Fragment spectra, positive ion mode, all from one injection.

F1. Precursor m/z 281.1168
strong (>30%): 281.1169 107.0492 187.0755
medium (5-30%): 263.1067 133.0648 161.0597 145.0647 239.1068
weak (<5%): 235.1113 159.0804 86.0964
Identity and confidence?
Ion formula C18H17O3+; adduct and structure open. Observed at 196 s.

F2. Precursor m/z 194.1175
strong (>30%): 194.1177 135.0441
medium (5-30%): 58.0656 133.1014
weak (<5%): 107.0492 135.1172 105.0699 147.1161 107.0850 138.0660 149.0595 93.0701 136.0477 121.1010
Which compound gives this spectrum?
Peaks explained: 135.0441 C8H7O2+, 133.1014 C10H13+, 58.0656 C3H8N+. Ion formula C11H16NO2+; adduct and structure open. Observed at 197 s.
Possible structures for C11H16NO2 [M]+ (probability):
- 30% (4-carboxyphenyl)methyl-trimethylazanium, C[N+](C)(C)Cc1ccc(C(=O)O)cc1
- 70% none of these

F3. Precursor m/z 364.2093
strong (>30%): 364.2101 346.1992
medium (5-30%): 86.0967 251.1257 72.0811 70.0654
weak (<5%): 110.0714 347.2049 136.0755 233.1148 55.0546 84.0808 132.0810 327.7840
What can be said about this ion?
Main product ions: 346.1992 C18H29NNaO4+, 251.1257 C12H20NaO4+, 136.0755 C8H10NO+, 86.0967 C5H12N+, 72.0811 C4H10N+, 70.0654 C4H8N+. C18H31NNaO5+; most likely C18H31NO5 as [M+Na]+. No structure assigned. Likely class: Carboxylic acids and derivatives. Observed at 199 s.

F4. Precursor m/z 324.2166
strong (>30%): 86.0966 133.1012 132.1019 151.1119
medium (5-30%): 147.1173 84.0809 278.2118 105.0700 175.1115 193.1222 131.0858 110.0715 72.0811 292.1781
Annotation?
Tentative: JA-L-Ile (C18H29NO4, [M+H]+), C(C)C=CCC1C(=O)CCC1CC(=O)NC(C(=O)O)C(C)CC, or a close isomer. Observed at 199 s.

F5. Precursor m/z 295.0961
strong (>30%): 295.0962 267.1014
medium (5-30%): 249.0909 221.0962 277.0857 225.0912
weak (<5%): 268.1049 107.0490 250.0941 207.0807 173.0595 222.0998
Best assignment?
Fragments: 277.0857 C18H13O3+, 267.1014 C17H15O3+, 249.0909 C17H13O2+, 221.0962 C16H13O+. Ion formula C18H15O4+; adduct and structure open. Observed at 205 s.

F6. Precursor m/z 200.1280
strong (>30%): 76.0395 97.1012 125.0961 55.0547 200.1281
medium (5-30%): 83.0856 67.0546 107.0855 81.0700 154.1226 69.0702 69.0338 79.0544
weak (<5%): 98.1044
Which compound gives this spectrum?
Ion formula C10H18NO3+; adduct and structure open. Observed at 208 s.

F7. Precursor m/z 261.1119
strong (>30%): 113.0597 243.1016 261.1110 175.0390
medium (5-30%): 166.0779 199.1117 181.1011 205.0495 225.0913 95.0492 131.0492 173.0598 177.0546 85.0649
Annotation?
Ion formula C15H17O4+; adduct and structure open. Observed at 209 s.

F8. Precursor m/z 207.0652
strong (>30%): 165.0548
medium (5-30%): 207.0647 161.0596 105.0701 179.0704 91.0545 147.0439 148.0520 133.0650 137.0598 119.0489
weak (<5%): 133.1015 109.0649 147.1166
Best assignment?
Fragments: 165.0548 C9H9O3+, 161.0596 C10H9O2+, 105.0701 C8H9+. Ion formula C11H11O4+; adduct and structure open. Observed at 209 s.

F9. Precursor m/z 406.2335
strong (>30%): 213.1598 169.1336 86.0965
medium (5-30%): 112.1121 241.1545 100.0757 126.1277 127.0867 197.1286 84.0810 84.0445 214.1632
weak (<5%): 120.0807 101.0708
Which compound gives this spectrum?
C21H32N3O5+; most likely C21H31N3O5 as [M+H]+. No structure assigned. Observed at 210 s.

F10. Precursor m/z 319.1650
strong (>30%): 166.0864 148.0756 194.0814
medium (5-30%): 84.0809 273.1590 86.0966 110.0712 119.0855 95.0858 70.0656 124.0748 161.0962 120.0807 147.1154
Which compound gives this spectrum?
Ion formula C17H23N2O4+; adduct and structure open. Observed at 212 s.

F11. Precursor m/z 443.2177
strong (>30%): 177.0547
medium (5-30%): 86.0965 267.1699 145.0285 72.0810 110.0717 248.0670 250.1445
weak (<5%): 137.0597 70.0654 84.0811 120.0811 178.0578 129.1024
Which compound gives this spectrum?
Assigned ions: 177.0547 C10H9O3+, 86.0965 C5H12N+. Ion formula C24H31N2O6+; adduct and structure open. Observed at 214 s.

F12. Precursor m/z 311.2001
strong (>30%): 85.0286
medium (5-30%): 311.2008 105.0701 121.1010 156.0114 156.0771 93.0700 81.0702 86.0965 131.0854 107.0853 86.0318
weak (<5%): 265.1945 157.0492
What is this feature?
Ion formula C21H27O2+; adduct and structure open. Observed at 214 s.

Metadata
Organism: Mus musculus
Acquired on: Q Exactive
Method: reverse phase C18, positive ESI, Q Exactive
Extract: methanol-water (1:1)
Study: ABX 3D Mouse Plates 1-16
Repository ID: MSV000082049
